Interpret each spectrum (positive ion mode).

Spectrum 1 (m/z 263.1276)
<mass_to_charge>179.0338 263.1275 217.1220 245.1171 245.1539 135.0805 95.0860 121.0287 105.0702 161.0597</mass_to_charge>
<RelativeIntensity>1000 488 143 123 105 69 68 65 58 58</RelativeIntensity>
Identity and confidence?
Ion formula C15H19O4+; adduct and structure open. Observed at 433 s.

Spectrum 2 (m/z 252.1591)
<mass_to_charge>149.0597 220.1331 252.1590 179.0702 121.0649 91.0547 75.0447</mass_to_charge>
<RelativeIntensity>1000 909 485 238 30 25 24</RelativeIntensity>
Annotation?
Ion C14H22NO3+, likely [M+H]+ of C14H21NO3; structure open. Class: Benzene and substituted derivatives. Observed at 433 s.
Possible structures for C14H21NO3 [M+H]+ (probability): 14% CCN(CC)C(=O)c1cccc(C(OC)OC)c1 (in silico); 4% N,N-diethyl-4-methoxy-3-(methoxymethyl)benzamide, CCN(CC)C(=O)c1ccc(OC)c(COC)c1; 82% other

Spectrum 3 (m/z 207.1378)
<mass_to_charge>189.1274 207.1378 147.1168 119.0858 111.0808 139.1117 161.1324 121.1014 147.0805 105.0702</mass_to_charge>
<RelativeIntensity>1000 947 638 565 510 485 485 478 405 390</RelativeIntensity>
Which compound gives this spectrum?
Ion C13H19O2+, likely [M+H]+ of C13H18O2; structure open. Observed at 435 s.
Possible structures for C13H18O2 [M+H]+ (probability): 5% CC1=CCC2(O1)C(C)=CC(=O)CC2(C)C; 5% 4-Oxo-b-ionone, CC(=O)C=CC1=C(C)C(=O)CCC1(C)C; 5% 3,5,5-trimethyl-4-[(E)-3-oxobut-1-enyl]cyclohex-2-en-1-one, CC(=O)C=CC1C(C)=CC(=O)CC1(C)C; 3% C=C1C=CCC(C)(C)C1(O)C=CC(C)=O; 82% other

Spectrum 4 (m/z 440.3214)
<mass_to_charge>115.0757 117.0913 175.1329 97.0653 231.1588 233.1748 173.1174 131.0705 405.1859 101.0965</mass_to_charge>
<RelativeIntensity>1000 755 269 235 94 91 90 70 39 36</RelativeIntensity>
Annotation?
Ion C21H46NO8+, likely [M+NH4]+ of C21H42O8; structure open. Class: Organooxygen compounds. Observed at 435 s.

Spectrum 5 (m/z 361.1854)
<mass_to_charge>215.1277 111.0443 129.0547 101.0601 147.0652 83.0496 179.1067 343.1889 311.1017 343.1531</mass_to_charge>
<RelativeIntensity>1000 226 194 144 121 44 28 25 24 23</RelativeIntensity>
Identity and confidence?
Ion C17H29O8+, likely [M+H]+ of C17H28O8; structure open. Class: Carboxylic acids and derivatives. Observed at 437 s.
Possible structures for C17H28O8 [M+H]+ (probability): 46% CC(C)(COC(=O)CCCCC(=O)O)COC(=O)CCCCC(=O)O; 10% 6-[5-(5-carboxypentanoyloxy)pentoxy]-6-oxohexanoic acid, O=C(O)CCCCC(=O)OCCCCCOC(=O)CCCCC(=O)O; 9% 6-[3-(5-carboxypentanoyloxy)pentoxy]-6-oxohexanoic acid, CCC(CCOC(=O)CCCCC(=O)O)OC(=O)CCCCC(=O)O; 5% 6-[2-(5-carboxypentanoyloxy)pentoxy]-6-oxohexanoic acid, CCCC(COC(=O)CCCCC(=O)O)OC(=O)CCCCC(=O)O; 4% 6-[4-(5-carboxypentanoyloxy)pentoxy]-6-oxohexanoic acid, CC(CCCOC(=O)CCCCC(=O)O)OC(=O)CCCCC(=O)O; 26% other

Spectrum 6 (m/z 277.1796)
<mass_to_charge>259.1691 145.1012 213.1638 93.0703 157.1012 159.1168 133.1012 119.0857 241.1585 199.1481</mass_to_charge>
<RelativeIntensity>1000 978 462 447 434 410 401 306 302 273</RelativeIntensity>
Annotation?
Ion formula C17H25O3+; adduct and structure open. Observed at 438 s.

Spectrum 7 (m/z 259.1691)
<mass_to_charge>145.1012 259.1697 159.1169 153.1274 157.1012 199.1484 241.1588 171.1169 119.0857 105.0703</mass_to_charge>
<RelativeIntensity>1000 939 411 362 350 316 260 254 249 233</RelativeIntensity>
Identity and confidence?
Ion formula C17H23O2+; adduct and structure open. Co-elutes with scan 6, which gives this ion as a fragment: possibly formed in the source. Observed at 438 s.

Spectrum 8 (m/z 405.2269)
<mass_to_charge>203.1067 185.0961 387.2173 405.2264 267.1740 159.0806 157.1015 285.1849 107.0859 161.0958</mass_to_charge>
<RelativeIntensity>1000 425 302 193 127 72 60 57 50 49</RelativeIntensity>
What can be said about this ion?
Ion formula C23H33O6+; adduct and structure open. Observed at 438 s.

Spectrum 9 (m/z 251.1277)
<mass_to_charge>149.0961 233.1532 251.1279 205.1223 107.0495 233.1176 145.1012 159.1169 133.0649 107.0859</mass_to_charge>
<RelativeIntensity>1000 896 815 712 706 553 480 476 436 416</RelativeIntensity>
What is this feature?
Ion formula C14H19O4+; adduct and structure open. Observed at 439 s.

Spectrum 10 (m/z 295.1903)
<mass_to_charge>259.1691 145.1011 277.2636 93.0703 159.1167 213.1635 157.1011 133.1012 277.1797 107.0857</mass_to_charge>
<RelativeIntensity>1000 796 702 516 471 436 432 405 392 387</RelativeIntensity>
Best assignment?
Ion formula C17H27O4+; adduct and structure open. Observed at 439 s.

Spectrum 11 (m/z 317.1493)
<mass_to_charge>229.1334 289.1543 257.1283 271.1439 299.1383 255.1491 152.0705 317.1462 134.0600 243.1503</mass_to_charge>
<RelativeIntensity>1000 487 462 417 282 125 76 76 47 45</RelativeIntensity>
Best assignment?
Ion C17H21N2O4+, likely [M+H]+ of C17H20N2O4; structure open. Class: Tetrapyrroles and derivatives. Observed at 439 s.
Possible structures for C17H20N2O4 [M+H]+ (probability): 11% CCC1=C(C)C(=O)NC1=Cc1[nH]c(C=O)c(CCC(=O)O)c1C (in silico); 5% CCC1=C(C)C(=Cc2[nH]c(C=O)c(CCC(=O)O)c2C)NC1=O (in silico); 84% other

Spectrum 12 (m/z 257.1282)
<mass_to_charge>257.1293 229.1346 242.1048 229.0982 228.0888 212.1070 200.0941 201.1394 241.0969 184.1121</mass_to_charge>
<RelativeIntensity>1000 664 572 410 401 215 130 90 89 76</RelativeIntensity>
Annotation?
Ion formula C15H17N2O2+; adduct and structure open. Possibly formed in the source. Observed at 440 s.

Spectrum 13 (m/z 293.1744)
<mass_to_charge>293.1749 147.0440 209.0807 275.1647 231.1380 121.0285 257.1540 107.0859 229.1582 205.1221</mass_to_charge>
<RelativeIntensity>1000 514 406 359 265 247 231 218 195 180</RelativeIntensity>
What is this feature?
Ion formula C17H25O4+; adduct and structure open. Observed at 442 s.

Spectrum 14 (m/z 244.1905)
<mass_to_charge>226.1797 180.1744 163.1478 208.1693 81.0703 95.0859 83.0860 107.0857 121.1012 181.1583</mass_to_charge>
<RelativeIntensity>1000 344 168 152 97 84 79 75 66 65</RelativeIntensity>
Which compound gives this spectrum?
Ion C13H26NO3+, likely [M+H]+ of C13H25NO3; structure open. Class: Fatty Acyls. Observed at 443 s.
Possible structures for C13H25NO3 [M+H]+ (probability): 21% 13-amino-13-oxotridecanoic acid, NC(=O)CCCCCCCCCCCC(=O)O (in silico); 79% other

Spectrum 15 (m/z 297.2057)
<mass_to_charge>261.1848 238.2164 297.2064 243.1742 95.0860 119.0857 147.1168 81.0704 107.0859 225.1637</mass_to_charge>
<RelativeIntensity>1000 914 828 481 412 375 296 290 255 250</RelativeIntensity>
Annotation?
Ion formula C17H29O4+; adduct and structure open. Observed at 443 s.

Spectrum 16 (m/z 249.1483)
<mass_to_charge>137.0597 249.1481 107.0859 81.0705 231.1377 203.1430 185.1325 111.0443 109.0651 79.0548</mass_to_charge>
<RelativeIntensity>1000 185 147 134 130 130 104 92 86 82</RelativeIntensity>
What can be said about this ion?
Ion C15H21O3+, likely [M+H]+ of C15H20O3; structure open. Observed at 444 s.

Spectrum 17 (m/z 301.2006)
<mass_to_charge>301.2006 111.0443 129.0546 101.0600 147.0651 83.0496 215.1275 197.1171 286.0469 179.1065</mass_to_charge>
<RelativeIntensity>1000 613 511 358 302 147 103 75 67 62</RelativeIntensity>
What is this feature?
Ion formula C16H29O5+; adduct and structure open. Observed at 444 s.

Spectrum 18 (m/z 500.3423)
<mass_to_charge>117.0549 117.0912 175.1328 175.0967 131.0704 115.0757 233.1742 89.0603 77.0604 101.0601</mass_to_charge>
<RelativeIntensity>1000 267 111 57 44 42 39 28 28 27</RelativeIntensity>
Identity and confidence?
Ion C23H50NO10+, likely [M+NH4]+ of C23H46O10; structure open. Observed at 445 s.
Possible structures for C23H46O10 [M+NH4]+ (probability): 12% CC(O)COC(C)COC(C)COC(C)COC(C)COC(C)COC(C)COCC(=O)O (in silico); 4% CC(CO)OCC(C)OCC(C)OCC(C)OCC(C)OCC(C)OCC(C)OCC(=O)O (in silico); 3% CC(O)COC(C)COC(C)COC(C)COC(C)COC(C)COC(C)COC(=O)CO (in silico); 81% other

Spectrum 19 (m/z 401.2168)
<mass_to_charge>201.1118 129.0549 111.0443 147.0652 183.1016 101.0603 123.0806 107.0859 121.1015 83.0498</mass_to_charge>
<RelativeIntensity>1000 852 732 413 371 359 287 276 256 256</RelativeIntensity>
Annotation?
Ion formula C20H33O8+; adduct and structure open. Observed at 445 s.

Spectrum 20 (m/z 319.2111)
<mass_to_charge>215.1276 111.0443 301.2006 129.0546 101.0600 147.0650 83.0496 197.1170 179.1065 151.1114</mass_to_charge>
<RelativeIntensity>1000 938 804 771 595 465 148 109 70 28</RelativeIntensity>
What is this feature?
Ion C16H31O6+, likely [M+H]+ of C16H30O6; structure open. Class: Fatty Acyls. Observed at 445 s.
Possible structures for C16H30O6 [M+H]+ (probability): 21% bis(3-hydroxy-2,2-dimethylpropyl) hexanedioate, CC(C)(CO)COC(=O)CCCCC(=O)OCC(C)(C)CO; 5% bis(5-hydroxypentyl) hexanedioate, O=C(CCCCC(=O)OCCCCCO)OCCCCCO; 74% other

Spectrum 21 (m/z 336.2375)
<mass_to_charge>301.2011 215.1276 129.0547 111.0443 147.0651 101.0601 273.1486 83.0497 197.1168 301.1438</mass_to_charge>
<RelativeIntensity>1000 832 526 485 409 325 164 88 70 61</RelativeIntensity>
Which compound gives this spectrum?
Ion C16H34NO6+, likely [M+NH4]+ of C16H30O6; structure open. Class: Fatty Acyls. Observed at 446 s.
Possible structures for C16H30O6 [M+NH4]+ (probability): 9% bis(5-hydroxypentyl) hexanedioate, O=C(CCCCC(=O)OCCCCCO)OCCCCCO; 7% bis(3-hydroxy-2,2-dimethylpropyl) hexanedioate, CC(C)(CO)COC(=O)CCCCC(=O)OCC(C)(C)CO; 3% bis(4-hydroxy-2-methylbutan-2-yl) hexanedioate, CC(C)(CCO)OC(=O)CCCCC(=O)OC(C)(C)CCO; 81% other

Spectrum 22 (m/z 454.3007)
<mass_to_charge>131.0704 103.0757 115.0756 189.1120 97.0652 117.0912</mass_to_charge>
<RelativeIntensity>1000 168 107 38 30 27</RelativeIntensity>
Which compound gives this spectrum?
Best ion formula, uncertain: C21H44NO9+. Observed at 447 s.

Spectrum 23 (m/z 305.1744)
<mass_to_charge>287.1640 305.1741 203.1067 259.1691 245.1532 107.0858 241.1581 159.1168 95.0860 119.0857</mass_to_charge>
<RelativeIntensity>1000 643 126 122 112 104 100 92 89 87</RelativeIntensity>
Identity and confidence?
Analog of parthenolide (C=C1C(=O)OC2C1CCC(C)=CCCC1(C)OC21); mass difference +56.0262, +C3H4O. Likely C18H24O4, observed as [M+H]+. The link is tentative. Observed at 447 s.

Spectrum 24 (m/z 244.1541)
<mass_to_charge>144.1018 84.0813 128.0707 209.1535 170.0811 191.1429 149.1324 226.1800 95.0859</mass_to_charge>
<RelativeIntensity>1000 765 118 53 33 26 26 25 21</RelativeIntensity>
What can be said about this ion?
[M+H]+, C12H21NO4, C(C(=O)O)C1CCCCN1C(=O)OC(C)CC, Icaridin acid [level 2]. Observed at 448 s.

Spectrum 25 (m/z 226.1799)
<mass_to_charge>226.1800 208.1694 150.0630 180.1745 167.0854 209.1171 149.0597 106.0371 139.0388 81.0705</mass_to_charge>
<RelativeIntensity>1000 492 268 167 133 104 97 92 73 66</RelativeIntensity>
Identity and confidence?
Ion formula C13H24NO2+; adduct and structure open. Observed at 448 s.

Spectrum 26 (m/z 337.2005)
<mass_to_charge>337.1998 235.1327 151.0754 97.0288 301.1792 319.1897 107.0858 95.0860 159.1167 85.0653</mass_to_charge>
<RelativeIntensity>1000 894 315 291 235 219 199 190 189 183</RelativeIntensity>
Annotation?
Ion formula C19H29O5+; adduct and structure open. Observed at 449 s.

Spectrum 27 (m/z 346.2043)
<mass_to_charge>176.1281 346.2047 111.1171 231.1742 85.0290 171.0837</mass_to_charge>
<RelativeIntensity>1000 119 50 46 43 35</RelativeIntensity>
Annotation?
Ion C17H32NO4S+; neutral C17H31NO4S, RDBE 3; structure open. Observed at 450 s.

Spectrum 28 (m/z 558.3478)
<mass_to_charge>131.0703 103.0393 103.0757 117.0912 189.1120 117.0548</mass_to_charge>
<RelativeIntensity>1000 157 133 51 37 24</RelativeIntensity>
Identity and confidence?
Ion C25H52NO12+, likely [M+NH4]+ of C25H48O12; structure open. Observed at 450 s.

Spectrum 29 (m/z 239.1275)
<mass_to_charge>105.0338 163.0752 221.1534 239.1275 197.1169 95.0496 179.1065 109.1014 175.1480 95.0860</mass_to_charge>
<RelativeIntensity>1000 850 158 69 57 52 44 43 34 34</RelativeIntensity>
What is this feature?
Ion C13H19O4+, likely [M+H]+ of C13H18O4; structure open. Class: Benzene and substituted derivatives. Observed at 452 s.

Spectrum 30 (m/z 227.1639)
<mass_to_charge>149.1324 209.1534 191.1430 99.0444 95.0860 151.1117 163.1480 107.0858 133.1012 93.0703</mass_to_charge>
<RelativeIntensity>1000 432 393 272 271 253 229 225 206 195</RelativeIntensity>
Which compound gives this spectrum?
Ion C13H23O3+, likely [M+H]+ of C13H22O3; structure open. Observed at 454 s.
Possible structures for C13H22O3 [M+H]+ (probability): 21% tridecane-2,7,12-trione, CC(=O)CCCCC(=O)CCCCC(C)=O; 79% other

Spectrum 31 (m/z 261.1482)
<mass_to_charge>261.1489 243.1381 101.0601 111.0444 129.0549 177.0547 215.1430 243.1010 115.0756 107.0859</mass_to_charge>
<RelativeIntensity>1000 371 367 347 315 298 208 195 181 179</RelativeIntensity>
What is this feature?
Ion formula C16H21O3+; adduct and structure open. Observed at 454 s.

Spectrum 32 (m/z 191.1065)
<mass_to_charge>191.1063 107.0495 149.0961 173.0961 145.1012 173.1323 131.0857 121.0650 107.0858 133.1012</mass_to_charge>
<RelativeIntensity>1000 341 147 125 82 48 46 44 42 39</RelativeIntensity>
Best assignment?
Ion formula C12H15O2+; adduct and structure open. Observed at 455 s.

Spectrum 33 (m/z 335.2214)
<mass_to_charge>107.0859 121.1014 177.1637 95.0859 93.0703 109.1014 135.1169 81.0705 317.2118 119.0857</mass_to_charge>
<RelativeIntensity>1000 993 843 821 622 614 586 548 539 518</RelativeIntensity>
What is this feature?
Ion formula C20H31O4+; adduct and structure open. Observed at 456 s.

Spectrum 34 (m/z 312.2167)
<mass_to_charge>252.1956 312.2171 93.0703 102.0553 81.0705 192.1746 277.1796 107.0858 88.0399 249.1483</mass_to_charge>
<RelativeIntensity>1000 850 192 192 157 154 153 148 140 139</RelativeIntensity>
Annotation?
Ion formula C17H30NO4+; adduct and structure open. Observed at 456 s.

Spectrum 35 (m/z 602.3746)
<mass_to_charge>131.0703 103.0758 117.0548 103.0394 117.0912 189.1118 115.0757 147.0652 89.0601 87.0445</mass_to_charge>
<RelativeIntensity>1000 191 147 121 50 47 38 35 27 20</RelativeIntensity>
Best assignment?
Ion C27H56NO13+, likely [M+NH4]+ of C27H52O13; structure open. Observed at 458 s.
Possible structures for C27H52O13 [M+NH4]+ (probability): 15% CCOC(=O)CCOCCOCCOCCOCCOCCOCCOCCOCCOCC(=O)OC(C)(C)C; 8% CC(C)(C)OC(=O)CCOCCOCCOCCOCCOCCOCCOCCOCCOCCOCC=O; 3% C=COCCOCCOCCOCCOCCOCCOCCOCCOCCOCCOCCC(=O)OCC; 74% other

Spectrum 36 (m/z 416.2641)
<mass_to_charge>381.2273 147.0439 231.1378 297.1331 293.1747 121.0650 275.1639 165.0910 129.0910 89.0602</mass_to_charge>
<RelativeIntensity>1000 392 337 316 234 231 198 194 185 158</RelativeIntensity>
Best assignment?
Ion C21H38NO7+, likely [M+NH4]+ of C21H34O7; structure open. Class: Organooxygen compounds. Observed at 459 s.

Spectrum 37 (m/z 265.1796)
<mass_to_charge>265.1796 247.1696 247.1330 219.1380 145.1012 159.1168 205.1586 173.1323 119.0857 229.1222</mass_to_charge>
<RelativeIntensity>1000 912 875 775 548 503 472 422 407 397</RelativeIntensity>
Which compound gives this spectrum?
Ion formula C16H25O3+; adduct and structure open. Observed at 459 s.

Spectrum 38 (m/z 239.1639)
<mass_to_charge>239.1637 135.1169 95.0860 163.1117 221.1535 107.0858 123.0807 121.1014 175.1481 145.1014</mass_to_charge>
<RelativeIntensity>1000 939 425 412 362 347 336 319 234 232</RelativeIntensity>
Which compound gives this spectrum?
Ion formula C14H23O3+; adduct and structure open. Observed at 461 s.

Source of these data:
Source given for the study: environmental samples
Acquired on: Q Exactive
Study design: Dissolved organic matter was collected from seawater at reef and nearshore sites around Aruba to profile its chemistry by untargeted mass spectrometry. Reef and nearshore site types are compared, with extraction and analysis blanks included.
Depth (m): 11
Setting: nearshore
Material: seawater dissolved organic matter
Method: C18 reverse phase, Q Exactive
Extract: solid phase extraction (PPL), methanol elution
Dataset: DOM samples from Aruba 2019
